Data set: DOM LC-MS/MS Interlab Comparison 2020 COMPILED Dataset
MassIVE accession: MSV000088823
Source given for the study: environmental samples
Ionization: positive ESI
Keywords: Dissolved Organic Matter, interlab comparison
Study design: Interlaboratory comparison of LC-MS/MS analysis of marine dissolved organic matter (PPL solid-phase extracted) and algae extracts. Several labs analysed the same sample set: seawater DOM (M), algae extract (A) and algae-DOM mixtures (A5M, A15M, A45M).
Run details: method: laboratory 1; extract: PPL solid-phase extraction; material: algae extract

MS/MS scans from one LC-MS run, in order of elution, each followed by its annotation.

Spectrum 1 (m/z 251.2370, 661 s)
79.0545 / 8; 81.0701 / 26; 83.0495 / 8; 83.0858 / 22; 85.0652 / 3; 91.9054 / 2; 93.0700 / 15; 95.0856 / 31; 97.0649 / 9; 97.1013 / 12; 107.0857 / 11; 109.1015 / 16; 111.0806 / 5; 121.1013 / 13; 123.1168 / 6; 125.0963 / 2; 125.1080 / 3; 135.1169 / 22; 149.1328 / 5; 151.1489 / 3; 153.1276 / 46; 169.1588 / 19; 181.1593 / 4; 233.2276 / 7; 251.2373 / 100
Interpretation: The ion is C17H31O+.
Peak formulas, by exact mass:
79.0545: C6H7+
81.0701: C6H9+
83.0495: C5H7O+
83.0858: C6H11+
85.0652: C5H9O+
93.0700: C7H9+
95.0856: C7H11+
97.0649: C6H9O+
97.1013: C7H13+
107.0857: C8H11+
109.1015: C8H13+
111.0806: C7H11O+
123.1168: C9H15+
125.0963: C8H13O+
135.1169: C10H15+
149.1328: C11H17+
151.1489: C11H19+
153.1276: C10H17O+ (loss of C7H14)
169.1588: C11H21O+ (loss of C6H10)
181.1593: C12H21O+ (loss of C5H10)
233.2276: C17H29+ (loss of H2O)
251.2373: precursor

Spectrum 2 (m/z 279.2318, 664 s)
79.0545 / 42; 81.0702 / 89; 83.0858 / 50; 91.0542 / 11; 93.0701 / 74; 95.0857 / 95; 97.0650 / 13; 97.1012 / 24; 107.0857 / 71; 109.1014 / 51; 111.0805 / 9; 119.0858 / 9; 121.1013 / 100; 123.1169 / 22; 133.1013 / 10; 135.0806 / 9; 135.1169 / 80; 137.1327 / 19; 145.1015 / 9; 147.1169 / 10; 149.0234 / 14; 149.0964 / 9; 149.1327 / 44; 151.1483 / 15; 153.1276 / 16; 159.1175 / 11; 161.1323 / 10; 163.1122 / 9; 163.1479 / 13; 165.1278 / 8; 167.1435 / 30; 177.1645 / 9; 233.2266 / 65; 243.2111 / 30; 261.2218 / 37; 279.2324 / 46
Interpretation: The ion is C18H31O2+. Class: Fatty Acyls.
Peak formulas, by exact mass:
79.0545: C6H7+
81.0702: C6H9+
83.0858: C6H11+
91.0542: C7H7+
93.0701: C7H9+
95.0857: C7H11+
97.0650: C6H9O+
97.1012: C7H13+
107.0857: C8H11+
109.1014: C8H13+
111.0805: C7H11O+
119.0858: C9H11+
123.1169: C9H15+
133.1013: C10H13+
135.0806: C9H11O+
135.1169: C10H15+
137.1327: C10H17+
145.1015: C11H13+
147.1169: C11H15+
149.0964: C10H13O+
149.1327: C11H17+
151.1483: C11H19+
153.1276: C10H17O+
161.1323: C12H17+
163.1122: C11H15O+
163.1479: C12H19+
165.1278: C11H17O+
167.1435: C11H19O+
177.1645: C13H21+
233.2266: C17H29+ (loss of CH2O2)
243.2111: C18H27+ (loss of 2 H2O)
261.2218: C18H29O+ (loss of H2O)
279.2324: precursor

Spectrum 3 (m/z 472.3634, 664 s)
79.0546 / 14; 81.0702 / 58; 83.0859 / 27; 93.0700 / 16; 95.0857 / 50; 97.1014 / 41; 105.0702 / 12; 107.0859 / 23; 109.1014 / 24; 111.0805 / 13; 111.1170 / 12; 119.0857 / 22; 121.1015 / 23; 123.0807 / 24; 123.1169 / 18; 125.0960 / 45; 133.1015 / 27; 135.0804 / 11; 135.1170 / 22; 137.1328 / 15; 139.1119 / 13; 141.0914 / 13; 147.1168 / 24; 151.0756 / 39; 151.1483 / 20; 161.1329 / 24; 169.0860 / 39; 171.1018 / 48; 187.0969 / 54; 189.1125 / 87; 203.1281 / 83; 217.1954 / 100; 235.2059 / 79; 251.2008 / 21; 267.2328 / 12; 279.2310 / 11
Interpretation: The ion is C26H50NO6+.
Peak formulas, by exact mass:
79.0546: C6H7+
81.0702: C6H9+
83.0859: C6H11+
93.0700: C7H9+
95.0857: C7H11+
97.1014: C7H13+
105.0702: C8H9+
107.0859: C8H11+
109.1014: C8H13+
111.0805: C7H11O+
111.1170: C8H15+
119.0857: C9H11+
123.0807: C8H11O+
123.1169: C9H15+
125.0960: C8H13O+
133.1015: C10H13+
135.0804: C9H11O+
135.1170: C10H15+
137.1328: C10H17+
139.1119: C9H15O+
141.0914: C8H13O2+
147.1168: C11H15+
151.0756: C9H11O2+
151.1483: C11H19+
161.1329: C12H17+
169.0860: C9H13O3+
171.1018: C9H15O3+
187.0969: C9H15O4+
189.1125: C9H17O4+
203.1281: C10H19O4+
217.1954: C16H25+
235.2059: C16H27O+
251.2008: C16H27O2+
267.2328: C17H31O2+
279.2310: C18H31O2+
